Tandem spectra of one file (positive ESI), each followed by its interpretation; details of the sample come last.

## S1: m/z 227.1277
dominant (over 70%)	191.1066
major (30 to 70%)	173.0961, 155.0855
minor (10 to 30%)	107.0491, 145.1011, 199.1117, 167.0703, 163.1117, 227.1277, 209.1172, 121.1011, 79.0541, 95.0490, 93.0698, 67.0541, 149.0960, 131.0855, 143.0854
C12H19O4+; most likely C12H18O4 as [M+H]+. No structure assigned. RT = 333 s.
Peaks:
  227.1277 precursor
  209.1172 C12H17O3+ (loss of H2O)
  191.1066 C12H15O2+ (loss of 2 H2O)
  173.0961 C12H13O+ (loss of 3 H2O)
  167.0703 C9H11O3+ (loss of C3H8O)
  163.1117 C11H15O+ (loss of CH2O2 + H2O)
  155.0855 C12H11+ (loss of H8O4)
  149.0960 C10H13O+ (loss of C2H6O3)
  145.1011 C11H13+ (loss of CH6O4)
  143.0854 C11H11+ (loss of CH8O4)
  131.0855 C10H11+ (loss of C2H8O4)
  121.1011 C9H13+
  107.0491 C7H7O+
  95.0490 C6H7O+
  93.0698 C7H9+
  79.0541 C6H7+
  67.0541 C5H7+

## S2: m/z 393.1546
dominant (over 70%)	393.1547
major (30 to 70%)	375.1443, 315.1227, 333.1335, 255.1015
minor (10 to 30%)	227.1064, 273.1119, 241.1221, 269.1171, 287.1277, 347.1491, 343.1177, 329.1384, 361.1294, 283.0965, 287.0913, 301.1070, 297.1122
The ion is C20H25O8+. RT = 333 s.
Peaks:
  393.1547 precursor
  375.1443 C20H23O7+ (loss of H2O)
  347.1491 C19H23O6+ (loss of CH2O2)
  343.1177 C19H19O6+ (loss of CH6O2)
  333.1335 C18H21O6+ (loss of C2H4O2)
  329.1384 C19H21O5+ (loss of CH2O2 + H2O)
  315.1227 C18H19O5+ (loss of C2H6O3)
  301.1070 C17H17O5+ (loss of C3H8O3)
  297.1122 C18H17O4+ (loss of C2H8O4)
  287.1277 C17H19O4+
  287.0913 C16H15O5+
  283.0965 C17H15O4+
  273.1119 C16H17O4+
  269.1171 C17H17O3+
  255.1015 C16H15O3+
  241.1221 C16H17O2+
  227.1064 C15H15O2+

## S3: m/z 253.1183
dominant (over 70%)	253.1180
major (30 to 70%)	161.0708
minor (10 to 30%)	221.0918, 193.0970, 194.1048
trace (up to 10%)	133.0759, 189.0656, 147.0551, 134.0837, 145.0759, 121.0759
The ion is C12H17N2O4+. RT = 328 s.
Peaks:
  253.1180 precursor
  221.0918 C11H13N2O3+ (loss of CH4O)
  194.1048 C10H14N2O2+•
  193.0970 C10H13N2O2+ (loss of C2H4O2)
  189.0656 C10H9N2O2+ (loss of C2H8O2)
  161.0708 C9H9N2O+ (loss of C3H8O3)
  147.0551 C8H7N2O+
  145.0759 C9H9N2+
  134.0837 C8H10N2+•
  133.0759 C8H9N2+
  121.0759 C7H9N2+

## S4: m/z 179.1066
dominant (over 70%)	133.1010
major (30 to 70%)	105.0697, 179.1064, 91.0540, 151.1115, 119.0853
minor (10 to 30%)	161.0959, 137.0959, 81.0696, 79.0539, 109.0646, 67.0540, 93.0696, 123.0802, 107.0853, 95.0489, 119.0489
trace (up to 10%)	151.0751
C11H15O2+; most likely C11H14O2 as [M+H]+. No structure assigned. RT = 323 s.
Peaks:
  179.1064 precursor
  161.0959 C11H13O+ (loss of H2O)
  151.1115 C10H15O+ (loss of CO)
  151.0751 C9H11O2+ (loss of C2H4)
  137.0959 C9H13O+ (loss of C2H2O)
  133.1010 C10H13+ (loss of CH2O2)
  123.0802 C8H11O+ (loss of C3H4O)
  119.0853 C9H11+ (loss of C2H4O2)
  119.0489 C8H7O+ (loss of C3H8O)
  109.0646 C7H9O+ (loss of C4H6O)
  107.0853 C8H11+ (loss of C3H4O2)
  105.0697 C8H9+ (loss of C3H6O2)
  95.0489 C6H7O+ (loss of C5H8O)
  93.0696 C7H9+ (loss of C4H6O2)
  91.0540 C7H7+ (loss of C4H8O2)
  81.0696 C6H9+ (loss of C5H6O2)
  79.0539 C6H7+
  67.0540 C5H7+
Candidates, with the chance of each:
  0.19 Loliolide, CC1(C)CC(O)CC2(C)OC(=O)C=C12 as [M+H-H2O]+
  0.04 4a,7-dimethyl-6,8a-dihydro-5H-chromen-2-one, CC1=CC2OC(=O)C=CC2(C)CC1 as [M+H]+
  0.77 none of these

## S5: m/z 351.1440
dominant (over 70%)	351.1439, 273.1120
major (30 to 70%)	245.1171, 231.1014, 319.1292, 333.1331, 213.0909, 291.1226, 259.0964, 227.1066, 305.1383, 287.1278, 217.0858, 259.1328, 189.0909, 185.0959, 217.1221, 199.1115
The ion is C18H23O7+. RT = 317 s.
Peaks:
  351.1439 precursor
  333.1331 C18H21O6+ (loss of H2O)
  305.1383 C17H21O5+ (loss of CH2O2)
  291.1226 C16H19O5+ (loss of C2H4O2)
  287.1278 C17H19O4+ (loss of CH2O2 + H2O)
  273.1120 C16H17O4+ (loss of C2H6O3)
  259.1328 C16H19O3+ (loss of C2H4O4)
  259.0964 C15H15O4+ (loss of C3H8O3)
  245.1171 C15H17O3+
  231.1014 C14H15O3+
  227.1066 C15H15O2+
  217.1221 C14H17O2+
  217.0858 C13H13O3+
  213.0909 C14H13O2+
  199.1115 C14H15O+
  189.0909 C12H13O2+
  185.0959 C13H13O+

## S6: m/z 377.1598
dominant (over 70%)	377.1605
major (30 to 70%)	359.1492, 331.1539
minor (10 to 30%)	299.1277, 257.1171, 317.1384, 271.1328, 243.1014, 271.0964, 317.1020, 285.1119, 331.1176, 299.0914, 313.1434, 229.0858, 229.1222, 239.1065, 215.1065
The ion is C20H25O7+. RT = 323 s.
Peaks:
  377.1605 precursor
  359.1492 C20H23O6+ (loss of H2O)
  331.1539 C19H23O5+ (loss of CH2O2)
  331.1176 C18H19O6+ (loss of C2H6O)
  317.1384 C18H21O5+ (loss of C2H4O2)
  317.1020 C17H17O6+ (loss of C3H8O)
  313.1434 C19H21O4+ (loss of CH2O2 + H2O)
  299.1277 C18H19O4+ (loss of C2H6O3)
  299.0914 C17H15O5+ (loss of C3H10O2)
  285.1119 C17H17O4+ (loss of C3H8O3)
  271.1328 C17H19O3+
  271.0964 C16H15O4+
  257.1171 C16H17O3+
  243.1014 C15H15O3+
  239.1065 C16H15O2+
  229.1222 C15H17O2+
  229.0858 C14H13O3+
  215.1065 C14H15O2+

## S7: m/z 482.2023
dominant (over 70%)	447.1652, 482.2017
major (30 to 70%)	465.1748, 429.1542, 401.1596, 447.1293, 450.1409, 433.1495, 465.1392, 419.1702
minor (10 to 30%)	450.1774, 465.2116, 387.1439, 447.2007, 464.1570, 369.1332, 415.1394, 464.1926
The ion is C23H32NO10+. RT = 316 s.
Peaks:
  482.2017 precursor
  465.1748 C23H29O10+ (loss of NH3)
  447.1652 C23H27O9+ (loss of H2O + NH3)
  433.1495 C22H25O9+ (loss of CH7NO)
  429.1542 C23H25O8+ (loss of 2 H2O + NH3)
  419.1702 C22H27O8+ (loss of CH5NO2)
  415.1394 C22H23O8+ (loss of CH9NO2)
  401.1596 C22H25O7+ (loss of CH7NO3)
  387.1439 C21H23O7+ (loss of C2H9NO3)
  369.1332 C21H21O6+

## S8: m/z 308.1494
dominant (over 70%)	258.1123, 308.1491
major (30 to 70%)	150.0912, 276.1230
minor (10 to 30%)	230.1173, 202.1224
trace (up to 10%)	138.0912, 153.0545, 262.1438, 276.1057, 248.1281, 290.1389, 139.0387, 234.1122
C16H22NO5+; most likely C16H21NO5 as [M+H]+. No structure assigned. RT = 318 s.
Peaks:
  308.1491 precursor
  290.1389 C16H20NO4+ (loss of H2O)
  276.1230 C15H18NO4+ (loss of CH4O)
  262.1438 C15H20NO3+ (loss of CH2O2)
  258.1123 C15H16NO3+ (loss of CH6O2)
  248.1281 C14H18NO3+ (loss of C2H4O2)
  234.1122 C13H16NO3+ (loss of C3H6O2)
  230.1173 C14H16NO2+ (loss of C2H6O3)
  202.1224 C13H16NO+
  153.0545 C8H9O3+
  150.0912 C9H12NO+
  139.0387 C7H7O3+
  138.0912 C8H12NO+

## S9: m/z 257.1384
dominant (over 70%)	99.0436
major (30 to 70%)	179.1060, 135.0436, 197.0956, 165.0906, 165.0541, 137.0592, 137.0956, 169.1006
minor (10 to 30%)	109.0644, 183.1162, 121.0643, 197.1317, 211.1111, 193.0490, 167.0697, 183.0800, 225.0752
C13H21O5+; most likely C13H20O5 as [M+H]+. No structure assigned. RT = 331 s.
Peaks:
  179.1060 C11H15O2+ (loss of C2H6O3)
  167.0697 C9H11O3+ (loss of C4H10O2)
  165.0906 C10H13O2+ (loss of C3H8O3)
  137.0956 C9H13O+
  137.0592 C8H9O2+
  135.0436 C8H7O2+
  121.0643 C8H9O+
  109.0644 C7H9O+
  99.0436 C5H7O2+

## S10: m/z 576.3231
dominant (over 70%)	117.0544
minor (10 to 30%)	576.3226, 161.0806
C24H50NO14+; most likely C24H46O14 as [M+NH4]+. No structure assigned. Likely class: Carboxylic acids and derivatives. RT = 325 s.
Peaks:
  576.3226 precursor
  161.0806 C7H13O4+
  117.0544 C5H9O3+
Candidates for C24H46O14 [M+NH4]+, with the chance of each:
  0.24 O=C(O)CCOCCOCCOCCOCCOCCOCCOCCOCCOCCOCCC(=O)O
  0.22 COC(=O)COCCOCCOCCOCCOCCOCCOCCOCCOCCOCC(=O)OC
  0.54 none of these

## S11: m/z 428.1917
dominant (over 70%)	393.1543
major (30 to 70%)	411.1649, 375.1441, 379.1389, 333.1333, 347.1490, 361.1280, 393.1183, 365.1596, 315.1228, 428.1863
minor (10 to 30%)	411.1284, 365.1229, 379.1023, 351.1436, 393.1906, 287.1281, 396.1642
The ion is C20H30NO9+. RT = 322 s.
Peaks:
  428.1863 precursor
  411.1649 C20H27O9+ (loss of NH3)
  396.1642 C19H26NO8+ (loss of CH4O)
  393.1543 C20H25O8+ (loss of H2O + NH3)
  379.1389 C19H23O8+ (loss of CH7NO)
  375.1441 C20H23O7+ (loss of 2 H2O + NH3)
  365.1596 C19H25O7+ (loss of CH5NO2)
  365.1229 C18H21O8+ (loss of C2H9NO)
  361.1280 C19H21O7+ (loss of CH9NO2)
  351.1436 C18H23O7+ (loss of C2H7NO2)
  347.1490 C19H23O6+ (loss of CH7NO3)
  333.1333 C18H21O6+ (loss of C2H9NO3)
  315.1228 C18H19O5+
  287.1281 C17H19O4+

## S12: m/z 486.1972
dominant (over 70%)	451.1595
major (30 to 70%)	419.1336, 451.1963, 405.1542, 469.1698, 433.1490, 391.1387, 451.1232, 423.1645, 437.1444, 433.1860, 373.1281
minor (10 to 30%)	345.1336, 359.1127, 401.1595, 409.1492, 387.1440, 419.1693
C22H32NO11+; most likely C22H28O11 as [M+NH4]+. No structure assigned. RT = 322 s.
Peaks:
  469.1698 C22H29O11+ (loss of NH3)
  451.1595 C22H27O10+ (loss of H2O + NH3)
  437.1444 C21H25O10+ (loss of CH7NO)
  433.1490 C22H25O9+ (loss of 2 H2O + NH3)
  423.1645 C21H27O9+ (loss of CH5NO2)
  419.1336 C21H23O9+ (loss of CH9NO2)
  409.1492 C20H25O9+ (loss of C2H7NO2)
  405.1542 C21H25O8+ (loss of CH7NO3)
  391.1387 C20H23O8+ (loss of C2H9NO3)
  387.1440 C21H23O7+ (loss of CH9NO4)
  373.1281 C20H21O7+
  359.1127 C19H19O7+
  345.1336 C19H21O6+

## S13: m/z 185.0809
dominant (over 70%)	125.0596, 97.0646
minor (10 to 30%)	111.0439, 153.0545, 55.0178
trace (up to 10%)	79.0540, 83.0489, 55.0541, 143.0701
Level 3: related to the [M+H]+ ion of 2,6-Dimethoxy-4-methylphenol, COc1cc(C)cc(OC)c1O, with +O (+15.9949 Da). Ion C9H13O4+, neutral C9H12O4. The formula is firmer than the structure. RT = 321 s.
Peaks:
  153.0545 C8H9O3+ (loss of CH4O)
  125.0596 C7H9O2+ (loss of C2H4O2)
  111.0439 C6H7O2+ (loss of C3H6O2)
  97.0646 C6H9O+ (loss of C3H4O3)
  83.0489 C5H7O+
  79.0540 C6H7+
  55.0178 C3H3O+

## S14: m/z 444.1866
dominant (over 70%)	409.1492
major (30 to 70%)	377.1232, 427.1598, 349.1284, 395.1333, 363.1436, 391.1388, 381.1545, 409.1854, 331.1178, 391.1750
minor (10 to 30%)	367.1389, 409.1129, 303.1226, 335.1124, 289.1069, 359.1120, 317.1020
C20H30NO10+; most likely C20H26O10 as [M+NH4]+. No structure assigned. RT = 322 s.
Peaks:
  427.1598 C20H27O10+ (loss of NH3)
  409.1492 C20H25O9+ (loss of H2O + NH3)
  395.1333 C19H23O9+ (loss of CH7NO)
  391.1388 C20H23O8+ (loss of 2 H2O + NH3)
  381.1545 C19H25O8+ (loss of CH5NO2)
  377.1232 C19H21O8+ (loss of CH9NO2)
  367.1389 C18H23O8+ (loss of C2H7NO2)
  363.1436 C19H23O7+ (loss of CH7NO3)
  359.1120 C19H19O7+ (loss of CH11NO3)
  349.1284 C18H21O7+ (loss of C2H9NO3)
  335.1124 C17H19O7+
  331.1178 C18H19O6+
  317.1020 C17H17O6+
  303.1226 C17H19O5+

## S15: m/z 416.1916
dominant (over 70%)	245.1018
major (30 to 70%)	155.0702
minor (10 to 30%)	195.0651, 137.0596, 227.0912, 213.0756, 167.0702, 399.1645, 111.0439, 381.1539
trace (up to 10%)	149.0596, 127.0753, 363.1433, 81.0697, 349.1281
C19H30NO9+; most likely C19H26O9 as [M+NH4]+. No structure assigned. RT = 320 s.
Peaks:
  399.1645 C19H27O9+ (loss of NH3)
  381.1539 C19H25O8+ (loss of H2O + NH3)
  363.1433 C19H23O7+ (loss of 2 H2O + NH3)
  349.1281 C18H21O7+ (loss of CH9NO2)
  245.1018 C11H17O6+
  227.0912 C11H15O5+
  213.0756 C10H13O5+
  195.0651 C10H11O4+
  167.0702 C9H11O3+
  155.0702 C8H11O3+
  149.0596 C9H9O2+
  137.0596 C8H9O2+
  127.0753 C7H11O2+
  111.0439 C6H7O2+
  81.0697 C6H9+

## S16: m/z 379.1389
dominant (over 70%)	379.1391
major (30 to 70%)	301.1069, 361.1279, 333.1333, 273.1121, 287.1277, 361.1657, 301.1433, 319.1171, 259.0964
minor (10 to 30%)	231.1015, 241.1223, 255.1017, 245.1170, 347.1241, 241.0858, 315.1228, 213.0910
The ion is C19H23O8+. RT = 316 s.
Peaks:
  379.1391 precursor
  361.1279 C19H21O7+ (loss of H2O)
  333.1333 C18H21O6+ (loss of CH2O2)
  319.1171 C17H19O6+ (loss of C2H4O2)
  315.1228 C18H19O5+ (loss of CH2O2 + H2O)
  301.1433 C18H21O4+ (loss of CH2O4)
  301.1069 C17H17O5+ (loss of C2H6O3)
  287.1277 C17H19O4+ (loss of C2H4O4)
  273.1121 C16H17O4+
  259.0964 C15H15O4+
  255.1017 C16H15O3+
  245.1170 C15H17O3+
  241.1223 C16H17O2+
  241.0858 C15H13O3+
  231.1015 C14H15O3+
  213.0910 C14H13O2+

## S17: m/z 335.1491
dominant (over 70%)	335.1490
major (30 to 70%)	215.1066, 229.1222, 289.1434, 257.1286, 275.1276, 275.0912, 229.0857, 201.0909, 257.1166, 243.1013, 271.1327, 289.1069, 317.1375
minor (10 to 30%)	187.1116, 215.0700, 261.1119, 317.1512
The ion is C18H23O6+. RT = 328 s.
Peaks:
  335.1490 precursor
  317.1375 C18H21O5+ (loss of H2O)
  289.1434 C17H21O4+ (loss of CH2O2)
  289.1069 C16H17O5+ (loss of C2H6O)
  275.1276 C16H19O4+ (loss of C2H4O2)
  275.0912 C15H15O5+ (loss of C3H8O)
  271.1327 C17H19O3+ (loss of CH2O2 + H2O)
  261.1119 C15H17O4+ (loss of C3H6O2)
  257.1166 C16H17O3+ (loss of C2H6O3)
  243.1013 C15H15O3+ (loss of C3H8O3)
  229.1222 C15H17O2+
  229.0857 C14H13O3+
  215.1066 C14H15O2+
  215.0700 C13H11O3+
  201.0909 C13H13O2+
  187.1116 C13H15O+

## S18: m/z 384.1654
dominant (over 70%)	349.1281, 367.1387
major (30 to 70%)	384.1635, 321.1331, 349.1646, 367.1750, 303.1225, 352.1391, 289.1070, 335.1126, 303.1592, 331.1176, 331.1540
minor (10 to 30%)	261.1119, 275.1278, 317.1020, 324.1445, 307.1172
The ion is C18H26NO8+. RT = 321 s.
Peaks:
  384.1635 precursor
  367.1387 C18H23O8+ (loss of NH3)
  352.1391 C17H22NO7+ (loss of CH4O)
  349.1281 C18H21O7+ (loss of H2O + NH3)
  335.1126 C17H19O7+ (loss of CH7NO)
  331.1176 C18H19O6+ (loss of 2 H2O + NH3)
  324.1445 C16H22NO6+ (loss of C2H4O2)
  321.1331 C17H21O6+ (loss of CH5NO2)
  317.1020 C17H17O6+ (loss of CH9NO2)
  307.1172 C16H19O6+ (loss of C2H7NO2)
  303.1225 C17H19O5+ (loss of CH7NO3)
  289.1070 C16H17O5+ (loss of C2H9NO3)
  275.1278 C16H19O4+
  261.1119 C15H17O4+

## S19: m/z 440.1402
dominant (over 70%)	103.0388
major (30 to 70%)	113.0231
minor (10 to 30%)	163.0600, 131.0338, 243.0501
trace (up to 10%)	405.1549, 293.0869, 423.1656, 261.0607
C16H26NO13+; most likely C16H22O13 as [M+NH4]+. No structure assigned. RT = 339 s.
Peaks:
  293.0869 C11H17O9+
  261.0607 C10H13O8+
  243.0501 C10H11O7+
  163.0600 C6H11O5+
  131.0338 C5H7O4+
  113.0231 C5H5O3+
  103.0388 C4H7O3+

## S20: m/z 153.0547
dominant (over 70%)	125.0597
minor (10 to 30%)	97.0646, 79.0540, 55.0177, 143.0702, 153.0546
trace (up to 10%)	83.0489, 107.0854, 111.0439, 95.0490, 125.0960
The ion is C8H9O3+. RT = 321 s.
Peaks:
  153.0546 precursor
  125.0597 C7H9O2+ (loss of CO)
  111.0439 C6H7O2+ (loss of C2H2O)
  97.0646 C6H9O+ (loss of C2O2)
  95.0490 C6H7O+ (loss of C2H2O2)
  83.0489 C5H7O+ (loss of C3H2O2)
  79.0540 C6H7+ (loss of C2H2O3)
  55.0177 C3H3O+ (loss of C5H6O2)

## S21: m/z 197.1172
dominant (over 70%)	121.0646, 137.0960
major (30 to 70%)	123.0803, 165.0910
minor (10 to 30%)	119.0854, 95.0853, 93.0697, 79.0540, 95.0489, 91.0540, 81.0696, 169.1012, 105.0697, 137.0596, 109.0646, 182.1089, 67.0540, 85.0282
The ion is C11H17O3+. RT = 332 s.
Peaks:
  165.0910 C10H13O2+ (loss of CH4O)
  137.0960 C9H13O+ (loss of C2H4O2)
  137.0596 C8H9O2+ (loss of C3H8O)
  123.0803 C8H11O+ (loss of C3H6O2)
  121.0646 C8H9O+ (loss of C3H8O2)
  119.0854 C9H11+ (loss of C2H6O3)
  109.0646 C7H9O+ (loss of C4H8O2)
  105.0697 C8H9+ (loss of C3H8O3)
  95.0853 C7H11+
  95.0489 C6H7O+
  93.0697 C7H9+
  91.0540 C7H7+
  85.0282 C4H5O2+
  81.0696 C6H9+
  79.0540 C6H7+
  67.0540 C5H7+

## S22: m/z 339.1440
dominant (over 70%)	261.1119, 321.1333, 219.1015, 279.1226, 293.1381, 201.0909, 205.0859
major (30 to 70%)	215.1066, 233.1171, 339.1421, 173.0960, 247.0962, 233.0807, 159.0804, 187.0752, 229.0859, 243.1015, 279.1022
C17H23O7+; most likely C17H22O7 as [M+H]+. No structure assigned. RT = 317 s.
Peaks:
  339.1421 precursor
  321.1333 C17H21O6+ (loss of H2O)
  293.1381 C16H21O5+ (loss of CH2O2)
  279.1226 C15H19O5+ (loss of C2H4O2)
  261.1119 C15H17O4+ (loss of C2H6O3)
  247.0962 C14H15O4+ (loss of C3H8O3)
  243.1015 C15H15O3+ (loss of C2H8O4)
  233.1171 C14H17O3+
  233.0807 C13H13O4+
  229.0859 C14H13O3+
  219.1015 C13H15O3+
  215.1066 C14H15O2+
  205.0859 C12H13O3+
  201.0909 C13H13O2+
  187.0752 C12H11O2+
  173.0960 C12H13O+
  159.0804 C11H11O+

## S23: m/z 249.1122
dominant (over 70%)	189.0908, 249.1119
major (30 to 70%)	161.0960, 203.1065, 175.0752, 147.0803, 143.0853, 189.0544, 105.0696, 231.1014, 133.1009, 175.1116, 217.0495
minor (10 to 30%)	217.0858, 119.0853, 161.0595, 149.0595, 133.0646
The ion is C14H17O4+. RT = 335 s.
Peaks:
  249.1119 precursor
  231.1014 C14H15O3+ (loss of H2O)
  217.0858 C13H13O3+ (loss of CH4O)
  203.1065 C13H15O2+ (loss of CH2O2)
  189.0908 C12H13O2+ (loss of C2H4O2)
  189.0544 C11H9O3+ (loss of C3H8O)
  175.1116 C12H15O+ (loss of C2H2O3)
  175.0752 C11H11O2+ (loss of C3H6O2)
  161.0960 C11H13O+ (loss of C3H4O3)
  161.0595 C10H9O2+ (loss of C4H8O2)
  149.0595 C9H9O2+
  147.0803 C10H11O+
  143.0853 C11H11+
  133.1009 C10H13+
  133.0646 C9H9O+
  119.0853 C9H11+
  105.0696 C8H9+

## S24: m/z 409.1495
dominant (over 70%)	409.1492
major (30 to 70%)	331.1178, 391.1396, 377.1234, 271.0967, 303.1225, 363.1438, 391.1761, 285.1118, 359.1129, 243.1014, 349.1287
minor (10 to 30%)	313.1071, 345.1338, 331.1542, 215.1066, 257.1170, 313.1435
C20H25O9+; most likely C20H24O9 as [M+H]+. No structure assigned. RT = 324 s.
Peaks:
  409.1492 precursor
  377.1234 C19H21O8+ (loss of CH4O)
  363.1438 C19H23O7+ (loss of CH2O2)
  359.1129 C19H19O7+ (loss of CH6O2)
  349.1287 C18H21O7+ (loss of C2H4O2)
  345.1338 C19H21O6+ (loss of CH2O2 + H2O)
  331.1542 C19H23O5+ (loss of CH2O4)
  331.1178 C18H19O6+ (loss of C2H6O3)
  313.1435 C19H21O4+ (loss of CH4O5)
  313.1071 C18H17O5+ (loss of C2H8O4)
  303.1225 C17H19O5+
  285.1118 C17H17O4+
  271.0967 C16H15O4+
  257.1170 C16H17O3+
  243.1014 C15H15O3+
  215.1066 C14H15O2+

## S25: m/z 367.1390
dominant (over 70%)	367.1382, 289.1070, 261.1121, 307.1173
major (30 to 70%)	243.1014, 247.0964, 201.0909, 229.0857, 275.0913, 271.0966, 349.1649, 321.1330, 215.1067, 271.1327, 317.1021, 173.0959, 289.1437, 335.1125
The ion is C18H23O8+. RT = 332 s.
Peaks:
  367.1382 precursor
  335.1125 C17H19O7+ (loss of CH4O)
  321.1330 C17H21O6+ (loss of CH2O2)
  317.1021 C17H17O6+ (loss of CH6O2)
  307.1173 C16H19O6+ (loss of C2H4O2)
  289.1437 C17H21O4+ (loss of CH2O4)
  289.1070 C16H17O5+ (loss of C2H6O3)
  275.0913 C15H15O5+ (loss of C3H8O3)
  271.1327 C17H19O3+ (loss of CH4O5)
  271.0966 C16H15O4+ (loss of C2H8O4)
  261.1121 C15H17O4+
  247.0964 C14H15O4+
  243.1014 C15H15O3+
  229.0857 C14H13O3+
  215.1067 C14H15O2+
  201.0909 C13H13O2+
  173.0959 C12H13O+

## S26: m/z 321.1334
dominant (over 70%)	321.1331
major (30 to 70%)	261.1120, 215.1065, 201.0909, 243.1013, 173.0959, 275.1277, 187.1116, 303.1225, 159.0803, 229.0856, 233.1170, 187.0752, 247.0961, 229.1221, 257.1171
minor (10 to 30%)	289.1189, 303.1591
The ion is C17H21O6+. RT = 322 s.
Peaks:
  321.1331 precursor
  303.1225 C17H19O5+ (loss of H2O)
  275.1277 C16H19O4+ (loss of CH2O2)
  261.1120 C15H17O4+ (loss of C2H4O2)
  257.1171 C16H17O3+ (loss of CH2O2 + H2O)
  247.0961 C14H15O4+ (loss of C3H6O2)
  243.1013 C15H15O3+ (loss of C2H6O3)
  233.1170 C14H17O3+ (loss of C3H4O3)
  229.1221 C15H17O2+ (loss of C2H4O4)
  229.0856 C14H13O3+ (loss of C3H8O3)
  215.1065 C14H15O2+
  201.0909 C13H13O2+
  187.1116 C13H15O+
  187.0752 C12H11O2+
  173.0959 C12H13O+
  159.0803 C11H11O+

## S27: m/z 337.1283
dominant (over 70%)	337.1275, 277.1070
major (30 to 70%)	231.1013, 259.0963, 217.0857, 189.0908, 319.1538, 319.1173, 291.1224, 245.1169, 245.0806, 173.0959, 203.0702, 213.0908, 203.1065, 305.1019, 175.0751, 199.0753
The ion is C17H21O7+. RT = 327 s.
Peaks:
  337.1275 precursor
  319.1173 C17H19O6+ (loss of H2O)
  305.1019 C16H17O6+ (loss of CH4O)
  291.1224 C16H19O5+ (loss of CH2O2)
  277.1070 C15H17O5+ (loss of C2H4O2)
  259.0963 C15H15O4+ (loss of C2H6O3)
  245.1169 C15H17O3+ (loss of C2H4O4)
  245.0806 C14H13O4+ (loss of C3H8O3)
  231.1013 C14H15O3+
  217.0857 C13H13O3+
  213.0908 C14H13O2+
  203.1065 C13H15O2+
  203.0702 C12H11O3+
  199.0753 C13H11O2+
  189.0908 C12H13O2+
  175.0751 C11H11O2+
  173.0959 C12H13O+

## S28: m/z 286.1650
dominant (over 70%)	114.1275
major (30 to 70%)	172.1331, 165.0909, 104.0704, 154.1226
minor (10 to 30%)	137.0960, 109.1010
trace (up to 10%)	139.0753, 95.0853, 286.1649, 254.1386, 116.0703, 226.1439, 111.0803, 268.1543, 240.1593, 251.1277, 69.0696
C14H24NO5+; most likely C14H23NO5 as [M+H]+. No structure assigned. RT = 336 s.
Peaks:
  286.1649 precursor
  268.1543 C14H22NO4+ (loss of H2O)
  254.1386 C13H20NO4+ (loss of CH4O)
  251.1277 C14H19O4+ (loss of H2O + NH3)
  240.1593 C13H22NO3+ (loss of CH2O2)
  226.1439 C12H20NO3+ (loss of C2H4O2)
  172.1331 C9H18NO2+
  165.0909 C10H13O2+
  154.1226 C9H16NO+
  139.0753 C8H11O2+
  137.0960 C9H13O+
  116.0703 C5H10NO2+
  114.1275 C7H16N+
  111.0803 C7H11O+
  109.1010 C8H13+
  104.0704 C4H10NO2+
  95.0853 C7H11+
  69.0696 C5H9+

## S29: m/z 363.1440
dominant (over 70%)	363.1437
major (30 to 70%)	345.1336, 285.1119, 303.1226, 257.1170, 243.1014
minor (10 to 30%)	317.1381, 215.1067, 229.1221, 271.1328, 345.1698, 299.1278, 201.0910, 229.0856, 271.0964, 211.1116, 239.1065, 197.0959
The ion is C19H23O7+. RT = 320 s.
Peaks:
  363.1437 precursor
  345.1336 C19H21O6+ (loss of H2O)
  317.1381 C18H21O5+ (loss of CH2O2)
  303.1226 C17H19O5+ (loss of C2H4O2)
  299.1278 C18H19O4+ (loss of CH2O2 + H2O)
  285.1119 C17H17O4+ (loss of C2H6O3)
  271.1328 C17H19O3+ (loss of C2H4O4)
  271.0964 C16H15O4+ (loss of C3H8O3)
  257.1170 C16H17O3+
  243.1014 C15H15O3+
  239.1065 C16H15O2+
  229.1221 C15H17O2+
  229.0856 C14H13O3+
  215.1067 C14H15O2+
  211.1116 C15H15O+
  201.0910 C13H13O2+
  197.0959 C14H13O+

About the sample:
Mass spectrometer: Orbitrap Fusion Lumos
Method: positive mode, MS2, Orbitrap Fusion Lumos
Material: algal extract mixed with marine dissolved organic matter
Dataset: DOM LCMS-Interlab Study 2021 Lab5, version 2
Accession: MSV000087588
